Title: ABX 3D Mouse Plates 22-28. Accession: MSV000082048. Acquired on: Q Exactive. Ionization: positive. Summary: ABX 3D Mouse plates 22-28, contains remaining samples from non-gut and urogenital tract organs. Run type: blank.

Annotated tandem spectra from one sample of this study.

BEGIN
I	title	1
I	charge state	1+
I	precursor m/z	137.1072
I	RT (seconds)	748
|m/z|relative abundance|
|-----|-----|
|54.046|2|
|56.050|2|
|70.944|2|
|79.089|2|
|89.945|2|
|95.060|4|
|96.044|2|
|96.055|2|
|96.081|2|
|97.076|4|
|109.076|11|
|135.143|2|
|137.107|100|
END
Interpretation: Composition C8H13N2+; not identified further.
Peaks:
  56.050 C3H6N+
  95.060 C5H7N2+
  96.081 C6H10N+
  97.076 C5H9N2+
  109.076 C6H9N2+
  137.107 C8H13N2+ (precursor)

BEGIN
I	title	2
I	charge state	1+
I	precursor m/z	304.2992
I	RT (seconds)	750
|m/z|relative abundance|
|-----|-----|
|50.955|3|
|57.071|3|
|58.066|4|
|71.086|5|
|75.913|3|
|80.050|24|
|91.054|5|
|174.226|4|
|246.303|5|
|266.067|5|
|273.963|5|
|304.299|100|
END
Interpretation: Composition C21H38N+; not identified further. Class: Pyridines and derivatives.
Peaks:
  57.071 C4H9+
  58.066 C3H8N+
  71.086 C5H11+
  80.050 C5H6N+
  91.054 C7H7+
  304.299 C21H38N+ (precursor)

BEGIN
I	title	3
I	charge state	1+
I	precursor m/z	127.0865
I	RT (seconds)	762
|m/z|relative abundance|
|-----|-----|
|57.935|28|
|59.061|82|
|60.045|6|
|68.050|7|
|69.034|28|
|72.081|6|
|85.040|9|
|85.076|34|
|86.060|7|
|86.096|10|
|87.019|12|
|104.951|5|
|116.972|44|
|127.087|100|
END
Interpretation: Likely formula C6H10N2O ([M+H]+, ion C6H11N2O+).
Structure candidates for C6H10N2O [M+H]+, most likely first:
  2,4-dimethyl-4,5-dihydro-1H-pyrimidin-6-one, CC1=NC(C)CC(=O)N1, p=0.32
  2-methyl-1,4,5,6-tetrahydro-1,3-diazepin-7-one, CC1=NCCCC(=O)N1, p=0.03
  not listed, p=0.65
Peaks:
  59.061 C2H7N2+
  60.045 C2H6NO+
  68.050 C4H6N+
  69.034 C4H5O+
  72.081 C4H10N+
  85.040 C3H5N2O+
  85.076 C4H9N2+
  86.060 C4H8NO+
  127.087 C6H11N2O+ (precursor)

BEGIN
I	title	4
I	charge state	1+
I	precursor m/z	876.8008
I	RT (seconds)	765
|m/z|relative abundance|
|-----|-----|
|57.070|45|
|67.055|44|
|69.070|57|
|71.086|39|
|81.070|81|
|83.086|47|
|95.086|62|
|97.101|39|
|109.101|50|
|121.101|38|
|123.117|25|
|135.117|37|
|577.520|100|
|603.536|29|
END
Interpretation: Lipid: TG 52:2 (C55H102O6, [M+NH4]+).
Peaks:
  57.070 C4H9+
  67.055 C5H7+
  69.070 C5H9+
  71.086 C5H11+
  81.070 C6H9+
  83.086 C6H11+
  95.086 C7H11+
  97.101 C7H13+
  109.101 C8H13+
  121.101 C9H13+
  123.117 C9H15+
  135.117 C10H15+
  577.520 C37H69O4+
  603.536 C39H71O4+

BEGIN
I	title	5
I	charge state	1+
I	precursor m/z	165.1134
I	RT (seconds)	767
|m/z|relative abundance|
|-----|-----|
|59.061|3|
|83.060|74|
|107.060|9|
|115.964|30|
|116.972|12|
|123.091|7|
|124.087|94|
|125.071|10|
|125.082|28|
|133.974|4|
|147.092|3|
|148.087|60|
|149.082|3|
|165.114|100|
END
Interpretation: Composition C8H13N4+; not identified further.
Peaks:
  83.060 C4H7N2+
  107.060 C6H7N2+
  123.091 C7H11N2+
  124.087 C6H10N3+
  125.082 C5H9N4+
  148.087 C8H10N3+
  165.114 C8H13N4+ (precursor)

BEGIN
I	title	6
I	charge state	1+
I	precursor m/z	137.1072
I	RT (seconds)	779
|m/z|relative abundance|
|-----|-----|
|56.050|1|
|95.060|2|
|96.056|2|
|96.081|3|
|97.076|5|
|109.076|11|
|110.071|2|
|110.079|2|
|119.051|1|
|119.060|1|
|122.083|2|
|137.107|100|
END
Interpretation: Composition C8H13N2+; not identified further.
Structure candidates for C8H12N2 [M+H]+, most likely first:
  2-Isopropyl-5-methylpyrazine, Cc1cnc(C(C)C)cn1, p=0.17
  2-ethyl-3,5-dimethylpyrazine, CCc1ncc(C)nc1C, p=0.08
  2,3,5,6-Tetramethylpyrazine, Cc1nc(C)c(C)nc1C, p=0.06
  3-Ethyl-2,5-dimethylpyrazine, CCc1nc(C)cnc1C, p=0.04
  not listed, p=0.65
Peaks:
  56.050 C3H6N+
  95.060 C5H7N2+
  96.081 C6H10N+
  97.076 C5H9N2+
  109.076 C6H9N2+
  122.083 C7H10N2+•
  137.107 C8H13N2+ (precursor)

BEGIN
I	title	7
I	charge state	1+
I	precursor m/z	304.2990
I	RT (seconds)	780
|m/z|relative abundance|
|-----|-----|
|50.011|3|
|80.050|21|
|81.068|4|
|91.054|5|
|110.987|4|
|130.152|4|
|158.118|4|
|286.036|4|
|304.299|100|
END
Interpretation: Composition C21H38N+; not identified further. Class: Pyridines and derivatives.
Peaks:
  80.050 C5H6N+
  91.054 C7H7+
  304.299 C21H38N+ (precursor)

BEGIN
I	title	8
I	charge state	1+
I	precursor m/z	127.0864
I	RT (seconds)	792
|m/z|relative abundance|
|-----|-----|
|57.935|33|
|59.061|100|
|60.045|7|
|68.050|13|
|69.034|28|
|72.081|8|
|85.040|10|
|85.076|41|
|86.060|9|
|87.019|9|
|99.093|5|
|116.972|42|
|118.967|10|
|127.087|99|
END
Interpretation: Likely formula C6H10N2O ([M+H]+, ion C6H11N2O+).
Structure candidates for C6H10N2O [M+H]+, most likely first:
  2,4-dimethyl-4,5-dihydro-1H-pyrimidin-6-one, CC1=NC(C)CC(=O)N1, p=0.33
  2-methyl-1,4,5,6-tetrahydro-1,3-diazepin-7-one, CC1=NCCCC(=O)N1, p=0.03
  not listed, p=0.64
Peaks:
  59.061 C2H7N2+
  60.045 C2H6NO+
  68.050 C4H6N+
  69.034 C4H5O+
  72.081 C4H10N+
  85.040 C3H5N2O+
  85.076 C4H9N2+
  86.060 C4H8NO+
  99.093 C5H11N2+
  127.087 C6H11N2O+ (precursor)
